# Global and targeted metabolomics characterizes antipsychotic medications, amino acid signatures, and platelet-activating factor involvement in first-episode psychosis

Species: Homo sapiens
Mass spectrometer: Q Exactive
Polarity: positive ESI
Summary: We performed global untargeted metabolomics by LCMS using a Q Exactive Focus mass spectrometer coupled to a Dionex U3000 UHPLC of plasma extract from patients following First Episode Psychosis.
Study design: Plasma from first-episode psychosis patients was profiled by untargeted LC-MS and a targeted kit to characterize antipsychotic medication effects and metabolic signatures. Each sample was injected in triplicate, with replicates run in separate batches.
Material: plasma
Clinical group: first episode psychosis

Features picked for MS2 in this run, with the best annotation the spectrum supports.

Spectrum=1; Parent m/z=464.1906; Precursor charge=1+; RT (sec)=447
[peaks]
65.0387: 34
66.0465: 48
69.0699: 41 = C5H9+
78.0463: 41
84.0808: 74 = C5H10N+
86.0965: 43 = C5H12N+
89.0385: 44 = C7H5+
91.0542: 49 = C7H7+
94.0413: 190 = C6H6O+•
103.0541: 58 = C8H7+
104.0621: 54
112.0756: 59 = C6H10NO+
115.0542: 730 = C9H7+
116.0575: 38
122.0362: 118 = C7H6O2+•
131.0491: 192 = C9H7O+
132.0575: 83
137.0597: 194 = C8H9O2+
143.0495: 39
160.0520: 58
203.0702: 884 = C12H11O3+
204.0737: 83
288.1595: 997 = C17H22NO3+
289.1630: 169
464.1912: 999 = C23H30NO9+ precursor
$$$$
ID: C23H30NO9+; most likely C23H29NO9 as [M+H]+. No structure assigned.
Structure candidates for C23H29NO9 [M+H]+, most likely first: COc1cc(C=CC=CC(=O)N2CCCCC2)ccc1OC1OC(C(=O)O)C(O)C(O)C1O (in silico) 0.22 | something else 0.78

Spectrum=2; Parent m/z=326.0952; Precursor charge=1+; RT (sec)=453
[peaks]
114.0916: 60
150.0469: 77
169.0647: 113 = C12H9O+
176.9511: 58
177.0570: 66
204.2270: 52
207.0919: 530 = C14H11N2+
208.9516: 59
221.1066: 92 = C15H13N2+
235.0872: 362 = C15H11N2O+ loss of C2H5NOS
250.1357: 68
283.0533: 122 = C15H11N2O2S+ loss of C2H5N
326.0952: 999 = C17H16N3O2S+ precursor
$$$$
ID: Composition C17H16N3O2S+; not identified further.

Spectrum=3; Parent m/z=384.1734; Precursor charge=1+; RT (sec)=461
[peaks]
139.0542: 344
140.0492: 37
158.1176: 76 = C8H16NO2+
169.0645: 185
177.0574: 206
179.0610: 39
209.0292: 100 = C13H7NS+•
210.0382: 39
221.1075: 217 = C15H13N2+
253.0794: 999 = C15H13N2S+
254.0815: 130
279.0949: 161 = C17H15N2S+
384.1736: 887 = C21H26N3O2S+ precursor
$$$$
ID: Tentative: Quetiapine (C21H25N3O2S, [M+H]+), OCCOCCN1CCN(C2=Nc3ccccc3Sc3ccccc32)CC1, or a close isomer.

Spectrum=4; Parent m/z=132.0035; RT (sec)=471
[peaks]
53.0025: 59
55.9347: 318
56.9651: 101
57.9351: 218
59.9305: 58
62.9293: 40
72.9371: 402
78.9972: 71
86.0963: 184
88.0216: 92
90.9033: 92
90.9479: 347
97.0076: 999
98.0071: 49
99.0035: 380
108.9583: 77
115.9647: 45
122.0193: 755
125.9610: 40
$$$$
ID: Unknown.

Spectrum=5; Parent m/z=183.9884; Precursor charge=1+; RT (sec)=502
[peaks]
50.0154: 67
51.0233: 67 = C4H3+
53.0025: 70 = C3HO+
55.0545: 200
55.9347: 181
56.9425: 54
56.9651: 132
57.0702: 79
62.0153: 45
63.0232: 62 = C5H3+
68.9794: 390 = C3HS+
69.0700: 162
72.9371: 177
83.0855: 45
90.9475: 73
108.0028: 454 = C6H4S+•
113.9637: 91
119.9605: 47
120.0442: 70 = C7H6NO+ loss of S2
122.0058: 377 = C6H4NS+ loss of CH2OS
130.0401: 70
131.9744: 68
137.9711: 81
138.9671: 56
165.9779: 999 = C7H4NS2+ loss of H2O
166.9819: 72
183.9885: 615 = C7H6NOS2+ precursor
$$$$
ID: C7H6NOS2+; most likely C7H5NOS2 as [M+H]+. No structure assigned.
Structure candidates for C7H5NOS2 [M+H]+, most likely first: 2-hydroxysulfanyl-1,3-benzothiazole, OSc1nc2ccccc2s1 0.29 | N-(1,2-benzodithiol-3-ylidene)hydroxylamine, ON=c1ssc2ccccc12 0.07 | something else 0.64

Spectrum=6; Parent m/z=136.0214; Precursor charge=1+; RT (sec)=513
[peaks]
50.0155: 26
51.0232: 28 = C4H3+ loss of C3H3NS
53.0025: 35
53.0387: 18
56.9651: 17
59.9502: 19
62.0153: 27
65.0387: 266 = C5H5+ loss of C2HNS
68.9794: 103 = C3HS+ loss of C4H5N
77.0384: 22 = C6H5+ loss of CHNS
79.0541: 18
91.0540: 28
95.0490: 115
96.0842: 17
109.0106: 359 = C6H5S+ loss of HCN
136.0216: 999 = C7H6NS+ precursor
$$$$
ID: Composition C7H6NS+; not identified further.

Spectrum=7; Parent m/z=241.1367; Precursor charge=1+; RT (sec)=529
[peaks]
53.0026: 31
56.9652: 30
69.0699: 452 = C5H9+
71.9903: 310 = C2H2NS+
128.0529: 999 = C6H10NS+
241.1370: 939 = C12H21N2OS+ precursor
$$$$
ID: C12H21N2OS+; most likely C12H20N2OS as [M+H]+. No structure assigned.
Structure candidates for C12H20N2OS [M+H]+, most likely first: 1,2-di(piperidin-1-yl)-2-sulfanylideneethanone, O=C(C(=S)N1CCCCC1)N1CCCCC1 0.45 | something else 0.55

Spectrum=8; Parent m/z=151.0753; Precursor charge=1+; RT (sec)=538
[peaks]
50.0155: 133 = C4H2+•
51.0232: 52 = C4H3+
53.0026: 34
53.0389: 34
57.9352: 32
60.9584: 34
64.0016: 32
65.0387: 363 = C5H5+ loss of C4H6O2
67.9349: 50
79.0542: 159 = C6H7+ loss of C3H4O2
91.0542: 658 = C7H7+ loss of C2H4O2
91.9249: 51
92.0578: 39
95.0492: 39
96.9330: 35
97.0077: 39
99.0035: 35
103.0543: 33
105.0035: 45
105.0303: 33
105.0699: 209 = C8H9+ loss of CH2O2
105.1149: 36
107.0855: 999 = C8H11+ loss of CO2
108.0887: 45
109.0648: 51 = C7H9O+ loss of C2H2O
126.8490: 37
128.0194: 75
143.0989: 34
151.0753: 134 = C9H11O2+ precursor
$$$$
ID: C9H11O2+; most likely C9H10O2 as [M+H]+. No structure assigned.
Structure candidates for C9H10O2 [M+H]+, most likely first: 3,4-Dimethylbenzoic acid, Cc1ccc(C(=O)O)cc1C 0.18 | 2,4-dimethylbenzoic acid, Cc1ccc(C(=O)O)c(C)c1 0.03 | 3,5-dimethylbenzoic acid, Cc1cc(C)cc(C(=O)O)c1 0.03 | something else 0.76

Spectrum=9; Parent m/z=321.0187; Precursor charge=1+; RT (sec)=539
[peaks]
51.0232: 158
56.9650: 67
65.0387: 74
66.0464: 100
74.0153: 65
75.0229: 305
76.0181: 68
93.0574: 40
100.0183: 141
128.0261: 35 = C6H7ClN+
138.0101: 63 = C7H5ClN+
150.0464: 75
166.0648: 32
192.0671: 39
229.0527: 361 = C13H10ClN2+ loss of C2HClO2
265.0307: 31
275.0137: 976 = C14H9Cl2N2+ loss of CH2O2
276.0179: 171
303.0083: 336 = C15H9Cl2N2O+ loss of H2O
304.0117: 90
321.0190: 999 = C15H11Cl2N2O2+ precursor
$$$$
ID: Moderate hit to lorazepam, O=C1Nc2ccc(Cl)cc2C(c2ccccc2Cl)=NC1O; C15H10Cl2N2O2 as [M+H]+. The formula is firmer than the structure. Alternative with the same formula: O=C1N=C(c2ccccc2Cl)c2cc(Cl)ccc2NC1O.

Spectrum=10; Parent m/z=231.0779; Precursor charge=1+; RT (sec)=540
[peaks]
50.0155: 115 = C4H2+•
51.0233: 248 = C4H3+
53.0025: 43 = C3HO+
53.0389: 180 = C4H5+
56.9651: 133
57.0702: 640 = C4H9+
84.9595: 32
91.0542: 70 = C7H7+
95.0492: 307 = C6H7O+
105.0444: 37
110.0869: 30
175.0153: 999 = C6H8O4P+ loss of C4H8
176.0198: 50
208.9559: 35
222.9431: 31
231.0792: 38 = C10H16O4P+ precursor
$$$$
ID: C10H16O4P+; most likely C10H15O4P as [M+H]+. No structure assigned.
Structure candidates for C10H15O4P [M+H]+, most likely first: (4-tert-butylphenyl) dihydrogen phosphate, CC(C)(C)c1ccc(OP(=O)(O)O)cc1 0.07 | (2-tert-butylphenyl) dihydrogen phosphate, CC(C)(C)c1ccccc1OP(=O)(O)O 0.04 | something else 0.89

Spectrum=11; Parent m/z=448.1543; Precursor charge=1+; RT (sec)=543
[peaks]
55.0180: 40 = C3H3O+
55.0545: 69 = C4H7+
56.0498: 107 = C3H6N+
65.0387: 30 = C5H5+
70.0651: 30 = C4H8N+
84.0807: 29 = C5H10N+
91.0541: 192 = C7H7+
95.0491: 41 = C6H7O+
98.0964: 169 = C6H12N+
104.0491: 39 = C7H6N+
117.0572: 208 = C8H7N+•
118.0651: 101 = C8H8N+
152.0258: 72 = C8H7ClN+
164.0705: 55 = C9H10NO2+
171.9719: 24 = C7H4Cl2N+
172.9663: 32
176.0705: 231 = C10H10NO2+
218.1176: 135 = C13H16NO2+
285.0919: 712 = C14H19Cl2N2+
286.0949: 71
448.1550: 999 = C23H28Cl2N3O2+ precursor
$$$$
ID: Level 3: C23H27Cl2N3O2 | [M+H]+ | Aripiprazole or isomer | c1c(OCCCCN2CCN(c3cccc(Cl)c3Cl)CC2)ccc2c1NC(=O)CC2

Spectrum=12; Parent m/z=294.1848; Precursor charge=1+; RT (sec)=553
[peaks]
55.9347: 55
65.0387: 37
102.0464: 33
115.0543: 107 = C9H7+
128.0619: 47
139.0542: 38
152.0619: 116 = C12H8+•
165.0698: 201 = C13H9+
167.0854: 999 = C13H11+
168.0887: 100
169.0646: 47 = C12H9O+
270.9833: 45
294.1851: 752 = C20H24NO+ precursor
$$$$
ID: Composition C20H24NO+; not identified further.
